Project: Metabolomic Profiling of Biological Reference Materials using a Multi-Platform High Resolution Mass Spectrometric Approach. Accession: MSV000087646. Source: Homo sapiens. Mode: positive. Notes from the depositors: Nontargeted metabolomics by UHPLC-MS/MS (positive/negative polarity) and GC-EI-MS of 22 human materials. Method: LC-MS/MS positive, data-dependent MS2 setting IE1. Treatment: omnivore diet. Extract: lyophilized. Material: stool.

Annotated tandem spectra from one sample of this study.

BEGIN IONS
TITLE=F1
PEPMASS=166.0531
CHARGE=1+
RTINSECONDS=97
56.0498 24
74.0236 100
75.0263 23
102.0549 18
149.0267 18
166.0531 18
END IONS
Methionine sulfoxide, C5H11NO3S, [M+H]+, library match (level 2). SMILES CS(=O)CCC(N)C(=O)O. Compound class: Carboxylic acids and derivatives.

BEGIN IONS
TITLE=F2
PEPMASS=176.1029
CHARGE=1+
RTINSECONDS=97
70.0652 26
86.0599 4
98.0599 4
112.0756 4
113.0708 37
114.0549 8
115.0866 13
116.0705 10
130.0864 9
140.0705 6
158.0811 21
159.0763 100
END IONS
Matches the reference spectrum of Citrulline. Formula C6H13N3O3, ion [M+H]+, structure N(CCCC(N)C(=O)O)C(N)=O. Class: Organic acids and derivatives > Carboxylic acids and derivatives.

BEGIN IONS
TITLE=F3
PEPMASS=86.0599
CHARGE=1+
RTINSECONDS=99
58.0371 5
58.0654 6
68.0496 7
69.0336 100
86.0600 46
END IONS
The ion is C4H8NO+. May be an in-source fragment. (p = 1.00)

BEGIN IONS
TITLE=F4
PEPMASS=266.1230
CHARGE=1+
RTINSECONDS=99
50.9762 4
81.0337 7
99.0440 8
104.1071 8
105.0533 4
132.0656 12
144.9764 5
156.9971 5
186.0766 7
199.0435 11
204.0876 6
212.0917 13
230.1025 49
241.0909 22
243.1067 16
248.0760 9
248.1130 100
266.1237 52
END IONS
C10H20NO7+; most likely C10H19NO7 as [M+H]+. No structure assigned. (p = 0.85)

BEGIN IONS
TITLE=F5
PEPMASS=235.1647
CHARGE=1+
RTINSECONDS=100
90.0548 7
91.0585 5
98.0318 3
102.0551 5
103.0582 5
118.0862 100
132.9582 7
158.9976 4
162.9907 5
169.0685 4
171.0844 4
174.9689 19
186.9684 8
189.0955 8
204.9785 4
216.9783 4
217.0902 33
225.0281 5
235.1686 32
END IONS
The ion is C10H23N2O4+. (p = 0.97)

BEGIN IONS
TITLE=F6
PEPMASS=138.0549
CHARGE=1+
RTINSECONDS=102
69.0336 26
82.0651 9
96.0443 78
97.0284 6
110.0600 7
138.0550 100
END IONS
The ion is C7H8NO2+. (p = 1.00)

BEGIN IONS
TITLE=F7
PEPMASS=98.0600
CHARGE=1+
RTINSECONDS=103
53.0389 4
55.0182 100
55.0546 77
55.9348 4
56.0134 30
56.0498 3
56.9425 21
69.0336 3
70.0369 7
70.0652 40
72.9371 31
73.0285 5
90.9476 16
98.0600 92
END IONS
The ion is C5H8NO+. May be an in-source fragment. (p = 1.00)

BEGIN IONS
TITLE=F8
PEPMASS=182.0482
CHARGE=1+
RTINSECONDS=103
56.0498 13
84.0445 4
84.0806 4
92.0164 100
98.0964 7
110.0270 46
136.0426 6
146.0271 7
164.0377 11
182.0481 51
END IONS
C5H12NO4S+; most likely C5H11NO4S as [M+H]+. No structure assigned. (p = 0.93).
Possible structures for C5H11NO4S [M+H]+ (probability): 3-(2-aminoethylsulfonyl)propanoic acid, NCCS(=O)(=O)CCC(=O)O 0.39; not listed 0.61

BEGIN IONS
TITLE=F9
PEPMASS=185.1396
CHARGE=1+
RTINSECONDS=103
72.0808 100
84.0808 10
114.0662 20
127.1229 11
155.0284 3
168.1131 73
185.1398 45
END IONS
C8H17N4O+; most likely C8H16N4O as [M+H]+. No structure assigned. (p = 0.93)

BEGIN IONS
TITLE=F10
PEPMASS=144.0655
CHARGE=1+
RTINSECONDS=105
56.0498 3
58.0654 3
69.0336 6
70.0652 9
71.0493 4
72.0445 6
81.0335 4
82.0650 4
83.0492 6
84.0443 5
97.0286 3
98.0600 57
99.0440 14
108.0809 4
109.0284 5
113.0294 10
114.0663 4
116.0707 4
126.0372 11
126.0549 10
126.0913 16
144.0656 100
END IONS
The ion is C6H10NO3+. (p = 0.99)

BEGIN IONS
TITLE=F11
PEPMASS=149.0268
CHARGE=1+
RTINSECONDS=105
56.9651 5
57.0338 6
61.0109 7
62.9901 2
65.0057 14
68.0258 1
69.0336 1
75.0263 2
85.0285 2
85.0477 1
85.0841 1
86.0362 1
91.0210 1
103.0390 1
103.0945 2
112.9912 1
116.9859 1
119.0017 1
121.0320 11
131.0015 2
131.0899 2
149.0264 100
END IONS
The ion is C5H9O3S+. (p = 0.95)

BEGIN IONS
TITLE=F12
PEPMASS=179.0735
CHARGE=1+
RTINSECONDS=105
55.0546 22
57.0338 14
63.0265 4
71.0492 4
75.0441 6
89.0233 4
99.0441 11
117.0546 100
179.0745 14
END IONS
[M+H]+ of C7H14O3S; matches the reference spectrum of C[S+](C)CCC(O)CC(=O)[O-]. Class: Organic acids and derivatives / Hydroxy acids and derivatives.
